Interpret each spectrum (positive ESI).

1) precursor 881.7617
{"mz": [95.086, 97.102, 97.974, 98.086, 109.102, 123.118, 239.239, 265.255, 577.524, 578.527, 599.506, 600.509, 603.539, 604.542, 625.521, 626.525, 627.534, 881.764], "intensity": [2, 1, 5, 3, 2, 1, 2, 4, 26, 9, 25, 8, 11, 4, 11, 4, 1, 100], "annotation": ["C7H11+", "C7H13+", "", "", "C8H13+", "C9H15+", "C16H31O+", "C18H33O+", "C37H69O4+", "", "", "", "C39H71O4+", "", "C39H70NaO4+", "", "C39H72NaO4+", "C55H102NaO6+ precursor"]}
Interpretation: C55H102NaO6+; most likely C55H102O6 as [M+Na]+. No structure assigned. Likely class: Glycerolipids. RT = 28.2 min

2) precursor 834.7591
{"mz": [95.086, 97.102, 109.102, 111.118, 121.102, 123.118, 135.118, 137.133, 149.133, 237.223, 251.238, 265.254, 535.475, 549.491, 561.491, 563.507, 575.507, 589.523], "intensity": [34, 17, 24, 11, 18, 15, 18, 9, 10, 15, 15, 17, 100, 84, 45, 88, 35, 47], "annotation": ["C7H11+", "C7H13+", "C8H13+", "C8H15+", "C9H13+", "C9H15+", "C10H15+", "C10H17+", "C11H17+", "C16H29O+", "C17H31O+", "C18H33O+", "C34H63O4+", "C35H65O4+", "C36H65O4+", "C36H67O4+", "C37H67O4+", "C38H69O4+"]}
Interpretation: Level 3: TG 49:2 | C52H96O6 | [M+NH4]+. Sum composition; the individual chains are not resolved. RT = 27.6 min

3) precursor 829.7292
{"mz": [95.088, 109.104, 239.239, 523.475, 545.458, 551.507, 552.511, 570.551, 573.489, 574.492, 579.538, 601.520, 829.731], "intensity": [1, 1, 3, 6, 4, 27, 3, 1, 22, 2, 5, 4, 100], "annotation": ["", "", "C16H31O+", "C33H63O4+", "C33H62NaO4+", "C35H67O4+", "", "", "C35H66NaO4+", "", "C37H71O4+", "C37H70NaO4+", "C51H98NaO6+ precursor"]}
Interpretation: Ion formula probably C51H98NaO6+. RT = 28.4 min

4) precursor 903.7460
{"mz": [95.086, 109.102, 203.181, 239.239, 265.254, 313.276, 327.231, 339.292, 551.507, 573.488, 577.523, 599.506, 619.475, 621.490, 625.523, 647.506, 649.522, 903.747], "intensity": [1, 1, 1, 1, 1, 1, 2, 2, 2, 2, 7, 10, 1, 8, 6, 13, 1, 100], "annotation": ["C7H11+", "C8H13+", "C15H23+", "C16H31O+", "C18H33O+", "C19H37O3+", "C20H32NaO2+", "C21H39O3+", "C35H67O4+", "C35H66NaO4+", "C37H69O4+", "", "C39H64NaO4+", "", "C41H69O4+", "C41H68NaO4+", "", "C57H100NaO6+ precursor"]}
Interpretation: Ion formula probably C57H100NaO6+. RT = 27.8 min

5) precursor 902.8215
{"mz": [94.129, 168.928, 174.011, 243.887, 330.325, 336.969, 367.761, 447.304, 456.733, 549.596, 603.538, 766.420, 788.620, 887.158], "intensity": [34, 32, 33, 40, 39, 40, 40, 41, 34, 37, 100, 44, 39, 42], "annotation": ["", "", "", "", "", "", "", "", "", "", "C39H71O4+", "", "", ""]}
Interpretation: Lipid: TG 54:3 (C57H104O6, [M+NH4]+). Only the total of carbons and double bonds is known. RT = 28.2 min

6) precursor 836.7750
{"mz": [95.086, 97.102, 109.102, 111.118, 121.102, 123.118, 135.118, 137.133, 151.149, 211.207, 239.239, 265.254, 537.491, 549.491, 563.507, 565.523, 577.523, 591.539], "intensity": [32, 16, 26, 11, 7, 16, 8, 11, 5, 6, 13, 16, 100, 62, 96, 33, 64, 34], "annotation": ["C7H11+", "C7H13+", "C8H13+", "C8H15+", "C9H13+", "C9H15+", "C10H15+", "C10H17+", "C11H19+", "C14H27O+", "C16H31O+", "C18H33O+", "C34H65O4+", "C35H65O4+", "C36H67O4+", "C36H69O4+", "C37H69O4+", "C38H71O4+"]}
Interpretation: Lipid: TG 49:1 (C52H98O6, [M+NH4]+). Only the total of carbons and double bonds is known. RT = 28.0 min

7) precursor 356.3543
{"mz": [106.082, 320.330, 338.343, 339.185], "intensity": [11, 3, 100, 14], "annotation": ["", "", "C22H44NO+ (loss of H2O)", ""]}
Interpretation: C22H46NO2+; most likely C22H45NO2 as [M+H]+. No structure assigned. RT = 28.2 min

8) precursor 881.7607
{"mz": [95.088, 97.974, 98.085, 239.238, 265.254, 575.506, 577.522, 578.526, 597.489, 599.504, 600.507, 603.538, 604.541, 605.553, 625.520, 626.524, 627.536, 881.762], "intensity": [1, 5, 1, 1, 2, 3, 16, 2, 4, 15, 2, 9, 1, 2, 9, 2, 2, 100], "annotation": ["", "", "", "C16H31O+", "C18H33O+", "", "", "", "C37H66NaO4+", "C37H68NaO4+", "", "", "", "", "C39H70NaO4+", "", "C39H72NaO4+", "C55H102NaO6+ precursor"]}
Interpretation: C55H102NaO6+; most likely C55H102O6 as [M+Na]+. No structure assigned. Likely class: Glycerolipids. RT = 28.4 min

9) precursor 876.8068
{"mz": [95.086, 97.102, 109.102, 111.117, 121.102, 123.118, 135.118, 239.238, 247.244, 265.254, 339.291, 549.491, 577.523, 603.539], "intensity": [12, 7, 8, 4, 4, 4, 5, 6, 4, 16, 3, 3, 100, 43], "annotation": ["C7H11+", "C7H13+", "C8H13+", "", "C9H13+", "C9H15+", "C10H15+", "C16H31O+", "", "C18H33O+", "", "", "C37H69O4+", "C39H71O4+"]}
Interpretation: Lipid: TG 52:2 (C55H102O6, [M+NH4]+). RT = 28.2 min

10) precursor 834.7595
{"mz": [95.086, 97.102, 109.102, 121.102, 135.118, 313.276, 523.476, 535.476, 537.491, 549.492, 561.491, 563.507, 570.551, 575.508, 577.523, 589.523, 592.533, 834.761], "intensity": [18, 9, 13, 13, 13, 12, 12, 24, 12, 25, 31, 46, 22, 13, 13, 9, 20, 100], "annotation": ["C7H11+", "C7H13+", "C8H13+", "C9H13+", "C10H15+", "C19H37O3+", "C33H63O4+", "C34H63O4+", "C34H65O4+", "C35H65O4+", "C36H65O4+", "C36H67O4+", "C35H72NO4+", "C37H67O4+", "C37H69O4+", "C38H69O4+", "C37H70NO4+", "C52H100NO6+ precursor"]}
Interpretation: The ion is C52H100NO6+. RT = 27.7 min

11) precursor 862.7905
{"mz": [95.086, 97.102, 109.102, 111.118, 121.102, 123.118, 135.118, 137.134, 149.134, 265.255, 549.492, 563.508, 575.508, 577.524, 589.524, 591.539, 603.540, 617.555], "intensity": [17, 9, 13, 6, 8, 7, 8, 5, 4, 16, 11, 100, 22, 26, 28, 25, 25, 6], "annotation": ["C7H11+", "C7H13+", "C8H13+", "C8H15+", "C9H13+", "C9H15+", "C10H15+", "C10H17+", "C11H17+", "C18H33O+", "C35H65O4+", "C36H67O4+", "C37H67O4+", "C37H69O4+", "C38H69O4+", "C38H71O4+", "C39H71O4+", "C40H73O4+"]}
Interpretation: [M+NH4]+ of TG 51:2, C54H100O6 (rule-based lipid annotation). Sum composition; the individual chains are not resolved. RT = 28.0 min

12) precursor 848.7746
{"mz": [95.086, 97.102, 109.102, 111.118, 121.102, 123.118, 135.118, 211.207, 237.223, 265.254, 549.491, 550.495, 575.507, 576.510, 577.523, 578.526, 603.538, 604.542], "intensity": [17, 9, 13, 6, 7, 7, 7, 6, 6, 17, 100, 19, 31, 7, 33, 7, 30, 7], "annotation": ["C7H11+", "C7H13+", "C8H13+", "C8H15+", "C9H13+", "C9H15+", "C10H15+", "C14H27O+", "C16H29O+", "C18H33O+", "C35H65O4+", "", "C37H67O4+", "", "C37H69O4+", "", "C39H71O4+", ""]}
Interpretation: Lipid: TG 50:2 (C53H98O6, [M+NH4]+). RT = 27.8 min

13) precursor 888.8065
{"mz": [95.086, 97.102, 109.102, 111.118, 121.102, 123.118, 135.118, 137.134, 149.133, 247.244, 251.239, 265.254, 339.292, 575.507, 589.523, 603.539, 617.555], "intensity": [16, 9, 10, 5, 11, 4, 11, 3, 6, 6, 8, 18, 5, 9, 100, 44, 8], "annotation": ["C7H11+", "C7H13+", "C8H13+", "C8H15+", "C9H13+", "C9H15+", "C10H15+", "", "C11H17+", "C18H31+", "C17H31O+", "C18H33O+", "C21H39O3+", "C37H67O4+", "C38H69O4+", "C39H71O4+", "C40H73O4+"]}
Interpretation: [M+NH4]+ of TG 53:3, C56H102O6 (rule-based lipid annotation). RT = 28.0 min

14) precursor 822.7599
{"mz": [95.086, 97.102, 109.102, 111.118, 121.102, 123.118, 137.133, 211.207, 239.239, 265.255, 523.476, 524.479, 549.492, 550.495, 551.507, 552.510, 577.523, 578.526], "intensity": [27, 11, 19, 7, 6, 12, 7, 15, 18, 15, 80, 36, 100, 48, 18, 8, 70, 38], "annotation": ["C7H11+", "C7H13+", "C8H13+", "C8H15+", "C9H13+", "C9H15+", "C10H17+", "C14H27O+", "C16H31O+", "C18H33O+", "C33H63O4+", "", "C35H65O4+", "", "C35H67O4+", "", "C37H69O4+", ""]}
Interpretation: [M+NH4]+ of TG 48:1, C51H96O6 (rule-based lipid annotation). Sum composition; the individual chains are not resolved. RT = 27.8 min

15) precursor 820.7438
{"mz": [95.086, 97.102, 109.102, 121.102, 123.118, 135.118, 211.207, 219.212, 237.223, 239.239, 265.255, 313.276, 521.460, 523.475, 547.476, 549.492, 575.507, 577.523], "intensity": [24, 11, 16, 16, 11, 15, 8, 10, 16, 9, 10, 8, 47, 21, 58, 100, 44, 18], "annotation": ["C7H11+", "C7H13+", "C8H13+", "C9H13+", "C9H15+", "C10H15+", "C14H27O+", "C16H27+", "C16H29O+", "C16H31O+", "C18H33O+", "C19H37O3+", "C33H61O4+", "C33H63O4+", "C35H63O4+", "C35H65O4+", "C37H67O4+", "C37H69O4+"]}
Interpretation: Level 3: TG 48:2 | C51H94O6 | [M+NH4]+. RT = 27.4 min

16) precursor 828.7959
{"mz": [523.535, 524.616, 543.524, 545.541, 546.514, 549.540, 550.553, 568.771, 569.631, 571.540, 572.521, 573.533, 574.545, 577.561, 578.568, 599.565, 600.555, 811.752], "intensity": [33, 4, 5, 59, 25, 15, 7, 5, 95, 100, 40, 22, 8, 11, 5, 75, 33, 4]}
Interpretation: Unknown. RT = 27.8 min

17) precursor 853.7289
{"mz": [94.859, 94.971, 265.255, 549.492, 550.495, 571.474, 572.477, 575.507, 576.510, 577.523, 578.526, 597.490, 598.493, 599.505, 600.509, 603.539, 625.521, 853.732], "intensity": [5, 3, 2, 14, 4, 14, 4, 8, 2, 8, 2, 9, 3, 8, 2, 3, 3, 100], "annotation": ["", "", "C18H33O+", "C35H65O4+", "", "", "", "C37H67O4+", "", "C37H69O4+", "", "C37H66NaO4+", "", "", "", "C39H71O4+", "C39H70NaO4+", "C53H98NaO6+ precursor"]}
Interpretation: Ion formula probably C53H98NaO6+. RT = 27.9 min

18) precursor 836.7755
{"mz": [95.086, 97.102, 109.102, 121.102, 123.118, 135.117, 225.223, 239.238, 251.238, 265.254, 535.475, 537.491, 549.491, 551.506, 563.507, 565.522, 577.522, 591.538], "intensity": [22, 9, 15, 7, 10, 6, 6, 15, 6, 8, 7, 43, 19, 32, 100, 14, 37, 14], "annotation": ["C7H11+", "C7H13+", "C8H13+", "C9H13+", "C9H15+", "C10H15+", "C15H29O+", "C16H31O+", "C17H31O+", "C18H33O+", "C34H63O4+", "C34H65O4+", "C35H65O4+", "C35H67O4+", "C36H67O4+", "C36H69O4+", "C37H69O4+", "C38H71O4+"]}
Interpretation: Lipid: TG 49:1 (C52H98O6, [M+NH4]+). RT = 28.1 min

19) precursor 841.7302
{"mz": [95.088, 239.239, 537.491, 549.491, 551.507, 559.474, 563.507, 564.510, 565.523, 571.473, 573.490, 577.523, 585.489, 586.492, 591.538, 599.505, 613.520, 841.731], "intensity": [1, 1, 6, 2, 3, 5, 13, 2, 2, 3, 3, 5, 11, 2, 3, 5, 2, 100], "annotation": ["", "C16H31O+", "C34H65O4+", "C35H65O4+", "C35H67O4+", "", "C36H67O4+", "", "C36H69O4+", "C35H64NaO4+", "", "C37H69O4+", "C36H66NaO4+", "", "C38H71O4+", "C37H68NaO4+", "C38H70NaO4+", "C52H98NaO6+ precursor"]}
Interpretation: C52H98NaO6+; most likely C52H98O6 as [M+Na]+. No structure assigned. Likely class: Glycerolipids. RT = 28.1 min

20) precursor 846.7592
{"mz": [95.086, 97.102, 109.102, 121.102, 123.118, 135.118, 149.133, 219.212, 237.223, 265.254, 311.260, 339.292, 547.476, 549.491, 573.492, 575.507, 601.523, 603.539], "intensity": [26, 13, 18, 20, 13, 18, 9, 10, 18, 14, 11, 12, 70, 62, 35, 100, 25, 12], "annotation": ["C7H11+", "C7H13+", "C8H13+", "C9H13+", "C9H15+", "C10H15+", "C11H17+", "C16H27+", "C16H29O+", "C18H33O+", "C19H35O3+", "C21H39O3+", "C35H63O4+", "C35H65O4+", "C37H65O4+", "C37H67O4+", "C39H69O4+", "C39H71O4+"]}
Interpretation: [M+NH4]+ of TG 50:3, C53H96O6 (rule-based lipid annotation). RT = 27.4 min

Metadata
Sample origin: Homo sapiens
Instrument: LTQ Orbitrap Velos
Study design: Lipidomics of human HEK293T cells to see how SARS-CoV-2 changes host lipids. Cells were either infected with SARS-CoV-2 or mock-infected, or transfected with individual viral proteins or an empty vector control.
Treatment: empty vector control (PLVX)
Material: cells
Time: 48 h
Strain: HEK293T
Title: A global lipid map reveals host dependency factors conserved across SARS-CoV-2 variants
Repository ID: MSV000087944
